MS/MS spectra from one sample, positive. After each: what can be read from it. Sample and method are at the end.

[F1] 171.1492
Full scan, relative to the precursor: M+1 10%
55.0549 6 C4H7+
59.0497 3
69.0705 13 C5H9+
72.0449 66 C3H6NO+
72.0812 3
83.0858 21 C6H11+
86.0969 3
89.0711 90 C3H9N2O+
97.0645 2
98.0600 2
107.0855 2
107.9507 2
125.1325 3
125.9613 3
130.9664 5
148.9774 11
153.0663 6
171.1494 100 precursor
Result: Ion formula C9H19N2O+; adduct and structure open. Estimated probability 1.00. Eluted at 2.6 min. Collision energy 30.

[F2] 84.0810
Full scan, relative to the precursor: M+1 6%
55.0549 6 C4H7+
56.0501 49 C3H6N+
57.0340 3
67.0546 6 C5H7+
73.0064 2
84.0809 100 precursor
Result: Ion formula C5H10N+; adduct and structure open. Estimated probability 1.00. Eluted at 2.7 min. Collision energy 30.
Possible structures (probability): 21% Prolinol, OCC1CCCN1 as [M+H-H2O]+; 10% piperidin-3-ol, OC1CCCNC1 as [M+H-H2O]+; 5% Tetrahydropyridine, C1=CNCCC1 as [M+H]+; 64% not listed

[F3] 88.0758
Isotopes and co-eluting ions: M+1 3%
53.0392 5 C4H5+
55.0549 2
61.0291 7
70.0656 100 C4H8N+
71.0133 3
71.0496 14 C4H7O+
72.0813 5
72.9985 2
86.0065 5
88.0758 86 precursor
Result: Ion C4H10NO+, likely [M+H]+ of C4H9NO; structure open. Estimated probability 0.95. Eluted at 2.8 min. Collision energy 30.
Possible structures for C4H9NO [M+H]+ (probability): 13% 3-iminobutan-2-ol, CC(=N)C(C)O; 8% 4-iminobutan-2-ol, CC(O)CC=N; 5% 4-iminobutan-1-ol, N=CCCCO; 74% not listed

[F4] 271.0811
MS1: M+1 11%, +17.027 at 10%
57.0706 12 C4H9+
70.0658 16
71.0861 9 C5H11+
90.0551 9
95.0493 7 C6H7O+
101.0232 20 C4H5O3+
115.0394 8 C5H7O3+
123.0440 10 C7H7O2+
127.0390 100 C6H7O3+
133.0654 7 C9H9O+
137.0600 7 C8H9O2+
139.0396 7 C7H7O3+
141.0546 7 C7H9O3+
151.0393 17 C8H7O3+
153.0551 17 C8H9O3+
165.0548 48 C9H9O3+
169.0493 10 C8H9O4+
179.0704 23 C10H11O3+
183.0649 28 C9H11O4+
193.0498 25 C10H9O4+
195.0657 7 C10H11O4+
207.0654 32 C11H11O4+
211.0606 10 C10H11O5+
225.0760 36 C11H13O5+
235.0604 38 C12H11O5+
243.0866 10 C11H15O6+
253.0709 35 C12H13O6+
271.0806 22 precursor
Result: C12H15O7+ fits the precursor and fragments; [M+H]+ of C12H14O7. Structure not assigned. Eluted at 2.8 min. Collision energy 30.

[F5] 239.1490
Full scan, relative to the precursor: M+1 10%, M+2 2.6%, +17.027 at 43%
57.0704 4
70.0660 2
84.0810 4
89.0598 100 C4H9O2+
95.0854 3
107.0704 6 C4H11O3+
110.0713 8
118.8331 2
130.0860 5
133.0858 42
151.0966 4
156.0771 4
162.8729 2
166.0858 3
177.1124 6 C8H17O4+
193.0691 3
194.0805 4
194.1292 3
195.1228 24 C8H19O5+
196.1156 5
239.1474 8 precursor
Result: Ion formula C10H23O6+; adduct and structure open. Estimated probability 0.99. Eluted at 2.9 min. Collision energy 30.
Possible structures for C10H22O6 [M+H]+ (probability): 44% pentaethylene glycol, OCCOCCOCCOCCOCCO; 56% not listed

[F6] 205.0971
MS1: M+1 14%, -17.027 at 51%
118.0649 8 C8H8N+
120.0806 2
132.0808 5 C9H10N+
144.0806 12 C10H10N+
146.0600 70 C9H8NO+
147.0636 2
149.0231 2
159.0921 7 C10H11N2+
170.0601 3 C11H8NO+
188.0705 100 C11H10NO2+
189.0737 3
205.0976 2 precursor
Result: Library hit: Tryptophan; C11H12N2O2; [M+H]+; c1cccc2c(CC(N)C(=O)O)c[nH]c12. The spectrum does not separate it from O=C(O)CNCc1c[nH]c2ccccc12. Belongs to Organoheterocyclic compounds / Indoles and derivatives. Eluted at 2.7 min. Collision energy 30.

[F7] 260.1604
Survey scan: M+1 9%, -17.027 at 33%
69.0706 7 C5H9+
83.0607 34 C4H7N2+
84.0447 52 C4H6NO+
84.0812 14 C5H10N+
86.0966 96 C5H12N+
87.0994 5
96.0445 5 C5H6NO+
101.0711 16 C4H9N2O+
129.0660 15 C5H9N2O2+
129.1031 5 C6H13N2O+
132.1019 51 C6H14NO2+
157.1334 25 C8H17N2O+
185.1293 5 C9H17N2O2+
196.1444 23 C10H18N3O+
197.1282 67 C10H17N2O2+
225.1242 7 C11H17N2O3+
242.1504 100 C11H20N3O3+
243.1339 51 C11H19N2O4+
243.1543 7
Result: Ion C11H22N3O4+, likely [M+H]+ of C11H21N3O4; structure open. Estimated probability 0.99. Eluted at 2.6 min. Collision energy 30.
Possible structures for C11H21N3O4 [M+H]+ (probability): 10% Gln-Ile, CCC(C)C(NC(=O)C(N)CCC(N)=O)C(=O)O; 6% Gln-Leu, CC(C)CC(NC(=O)C(N)CCC(N)=O)C(=O)O; 84% not listed

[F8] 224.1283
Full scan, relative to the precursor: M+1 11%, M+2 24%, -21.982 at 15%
57.9110 1
58.0657 14 C3H8N+
60.0815 8 C3H10N+
79.0546 11 C6H7+
84.0811 3 C5H10N+
87.0444 3 C4H7O2+
91.0544 4 C7H7+
93.0699 37 C7H9+
94.0734 2
95.0493 3 C6H7O+
119.0495 4 C8H7O+
121.0648 22 C8H9O+
121.0842 3
129.1022 2
134.9324 2
137.9647 2
139.1751 2
155.9747 7
165.0548 45 C9H9O3+
177.9566 5
178.0864 3 C10H12NO2+
200.9720 9
224.1285 100 precursor
Result: Ion formula C12H18NO3+; adduct and structure open. Estimated probability 1.00. Eluted at 2.6 min. Collision energy 30.

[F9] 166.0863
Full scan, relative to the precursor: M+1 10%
103.0541 4 C8H7+
120.0807 100 C8H10N+
121.0841 4
131.0490 4 C9H7O+
166.0862 3 precursor
Result: [M+H]+, C9H11NO2, NC(Cc1ccccc1)C(=O)O, Phenylalanine [level 2]. Eluted at 2.8 min. Collision energy 30.

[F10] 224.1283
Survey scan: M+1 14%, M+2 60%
58.0657 10 C3H8N+
60.0813 10 C3H10N+
79.0547 12 C6H7+
84.0448 2 C4H6NO+
84.0810 6 C5H10N+
86.0967 3 C5H12N+
87.0442 2 C4H7O2+
91.0541 4 C7H7+
93.0699 40 C7H9+
95.0495 3 C6H7O+
102.0905 2 C5H12NO+
119.0495 4 C8H7O+
121.0647 24 C8H9O+
121.0847 3
129.1017 3
132.0801 6 C9H10N+
155.9748 10
156.9826 4
165.0548 45 C9H9O3+
167.1154 2
177.9562 9
178.0861 17 C10H12NO2+
200.9721 10
224.1281 100 precursor
Result: Ion formula C12H18NO3+; adduct and structure open. Estimated probability 1.00. Eluted at 2.9 min. Collision energy 30.

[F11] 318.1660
72.0813 54 C4H10N+
84.0447 11 C4H6NO+
86.0966 100 C5H12N+
102.0551 16 C4H8NO2+
118.0861 16 C5H12NO2+
130.0491 4 C5H8NO3+
132.1020 7 C6H14NO2+
141.0661 8 C6H9N2O2+
143.1181 15 C7H15N2O+
148.0608 10 C5H10NO4+
155.0816 7 C7H11N2O2+
157.1339 29 C8H17N2O+
159.0769 13 C6H11N2O3+
171.1127 6 C8H15N2O2+
171.1492 13 C9H19N2O+
173.0923 16 C7H13N2O3+
185.1284 20 C9H17N2O2+
185.1655 23 C10H21N2O+
187.0712 11 C7H11N2O4+
199.1446 8 C10H19N2O2+
201.0873 13 C8H13N2O4+
213.1596 11 C11H21N2O2+
229.1196 5
247.1299 6 C10H19N2O5+
315.2426 5
Result: Ion C13H24N3O6+, likely [M+H]+ of C13H23N3O6; structure open. Estimated probability 0.97. Eluted at 2.5 min. Collision energy 30.
Possible structures for C13H23N3O6 [M+H]+ (probability): 9% Ala-Val-Glu, CC(N)C(=O)NC(C(=O)NC(CCC(=O)O)C(=O)O)C(C)C; 7% Val-Ala-Glu, CC(NC(=O)C(N)C(C)C)C(=O)NC(CCC(=O)O)C(=O)O; 3% Gly-Ile-Glu, CCC(C)C(NC(=O)CN)C(=O)NC(CCC(=O)O)C(=O)O; 81% not listed

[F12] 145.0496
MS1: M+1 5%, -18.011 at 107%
57.0705 18 C4H9+
71.0495 41 C4H7O+
86.0966 29
89.0296 17
99.0441 100 C5H7O2+
127.0389 27 C6H7O3+
128.1060 21
Result: The ion is best explained as C6H9O4+. Eluted at 2.6 min. Collision energy 30.

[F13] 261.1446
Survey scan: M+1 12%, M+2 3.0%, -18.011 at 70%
59.0500 4 C3H7O+
81.0337 6 C5H5O+
83.0608 13 C4H7N2+
84.0446 66 C4H6NO+
85.0479 9
86.0966 100 C5H12N+
87.0998 24
102.0551 13 C4H8NO2+
129.0658 22 C5H9N2O2+
129.9778 4 C3NO5+
130.0695 5
132.1018 45 C6H14NO2+
133.1050 12
158.1373 5
197.1287 61 C10H17N2O2+
197.1467 11
198.1320 28
225.1232 6 C11H17N2O3+
243.1302 33
243.1558 51
244.1369 19
Result: Ion C11H21N2O5+, likely [M+H]+ of C11H20N2O5; structure open. Estimated probability 0.98. Eluted at 2.9 min. Collision energy 30.
Possible structures for C11H20N2O5 [M+H]+ (probability): 43% glutamylisoleucine, CCC(C)C(NC(=O)C(N)CCC(=O)O)C(=O)O; 3% Glu-Leu, CC(C)CC(NC(=O)C(N)CCC(=O)O)C(=O)O; 3% gamma-Glu-Ile, CCC(C)C(NC(=O)CCC(N)C(=O)O)C(=O)O; 51% not listed

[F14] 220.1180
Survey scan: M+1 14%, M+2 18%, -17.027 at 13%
57.0704 5 C4H9+
60.0450 31
61.0483 7
67.0549 3 C5H7+
69.0703 4 C5H9+
72.0449 5 C3H6NO+
85.0650 7 C5H9O+
86.0966 18 C5H12N+
87.0806 3 C5H11O+
87.0997 16
90.0549 100 C3H8NO2+
95.0492 4 C6H7O+
98.0235 5 C4H4NO2+
103.0752 4 C5H11O2+
116.0341 18 C4H6NO3+
124.0759 9 C7H10NO+
132.1016 14
133.1053 25
142.0865 4 C7H12NO2+
158.0599 6
174.1321 27
175.0864 15
184.0968 24 C9H14NO3+
202.0715 3
202.1075 36 C9H16NO4+
202.1259 5
205.1589 6
220.1179 31 precursor
Result: Level 3: C9H17NO5 | [M+H]+ | pantothenic acid or isomer | CC(C)(CO)C(O)C(=O)NCCC(=O)O. Eluted at 2.7 min. Collision energy 30.

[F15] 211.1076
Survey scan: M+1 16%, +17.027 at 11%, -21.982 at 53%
70.0656 18 C4H8N+
72.0812 100 C4H10N+
84.0812 10 C5H10N+
86.0969 10 C5H12N+
87.0441 9 C4H7O2+
95.0855 16 C7H11+
108.0443 11 C6H6NO+
120.0808 18 C8H10N+
122.0237 15 C6H4NO2+
122.0963 90 C8H12N+
126.0548 14 C6H8NO2+
139.1226 37 C8H15N2+
150.0920 45 C9H12NO+
152.0341 37 C7H6NO3+
167.1180 29 C9H15N2O+
175.0873 10 C10H11N2O+
194.0448 7
194.0813 26 C10H12NO3+
211.1077 57 precursor
Result: Ion C10H15N2O3+, likely [M+H]+ of C10H14N2O3; structure open. Estimated probability 0.90. Eluted at 2.7 min. Collision energy 30.
Possible structures for C10H14N2O3 [M+H]+ (probability): 12% NCCCCn1c(C=O)ccc1C(=O)O (in silico); 88% not listed

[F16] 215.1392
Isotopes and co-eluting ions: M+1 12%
55.0549 3 C4H7+
70.0656 12 C4H8N+ pyrrolinium (proline/pyrrolidine immonium)
72.0812 57 C4H10N+ valine immonium
116.0705 100 C5H10NO2+ (piece *N1CCCC1C(=O)O)
215.1392 10 precursor
Result: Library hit: Valylproline; C10H18N2O3; [M+H]+; CC(C)C(N)C(=O)N1CCCC1C(=O)O. Class: Organic acids and derivatives > Carboxylic acids and derivatives. Eluted at 2.7 min. Collision energy 30.

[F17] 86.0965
57.0578 6
58.0658 8 C3H8N+
59.0499 5
69.0340 30
69.0703 36 C5H9+
86.0965 100 precursor
Result: Ion formula C5H12N+; adduct and structure open. Possibly formed in the source. Estimated probability 0.99. Eluted at 2.7 min. Collision energy 30.

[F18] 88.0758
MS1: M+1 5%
53.0392 6 C4H5+
55.0549 2
61.0291 6
70.0657 88 C4H8N+
71.0133 2
71.0497 12 C4H7O+
72.0814 5
86.0065 5
88.0758 100 precursor
Result: Ion C4H10NO+, likely [M+H]+ of C4H9NO; structure open. Estimated probability 0.94. Eluted at 2.6 min. Collision energy 30.
Possible structures for C4H9NO [M+H]+ (probability): 13% 3-iminobutan-2-ol, CC(=N)C(C)O; 8% 4-iminobutan-2-ol, CC(O)CC=N; 5% 4-iminobutan-1-ol, N=CCCCO; 74% not listed

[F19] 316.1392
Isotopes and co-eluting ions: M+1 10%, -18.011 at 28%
84.0809 77 C5H10N+
86.0965 70 C5H12N+
116.0704 100 C5H10NO2+
127.0392 92 C6H7O3+
148.9724 72 C3HO7+
271.0800 87 C12H15O7+
Result: Tentative composition C14H22NO7+. This ion alone may not settle the call. Estimated probability 0.81. Eluted at 2.9 min. Collision energy 30.

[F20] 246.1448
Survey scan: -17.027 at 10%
52.9955 7
69.0706 18 C5H9+
73.0181 6
75.0559 13 C2H7N2O+
84.0449 10 C4H6NO+
84.0810 8 C5H10N+
85.0402 8 C3H5N2O+
86.0966 100 C5H12N+
87.0553 42 C3H7N2O+
88.0396 9 C3H6NO2+
98.0239 8 C4H4NO2+
110.0239 14 C5H4NO2+
113.1076 7 C6H13N2+
115.0757 7 C6H11O2+
124.0395 12 C6H6NO2+
132.1022 26 C6H14NO2+
134.8236 7
141.1024 43 C7H13N2O+
143.1180 100 C7H15N2O+
166.0867 66 C9H12NO2+
171.1129 18 C8H15N2O2+
183.1134 8 C9H15N2O2+
187.1079 45 C8H15N2O3+
200.1406 14
201.1233 8 C9H17N2O3+
212.0919 72
229.1184 45 C10H17N2O4+
Result: Ion C10H20N3O4+, likely [M+H]+ of C10H19N3O4; structure open. Likely class: Carboxylic acids and derivatives. Estimated probability 0.98. Eluted at 2.6 min. Collision energy 30.

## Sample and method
Acquired on: Thermo Scientific Q Exactive Plus
Accession: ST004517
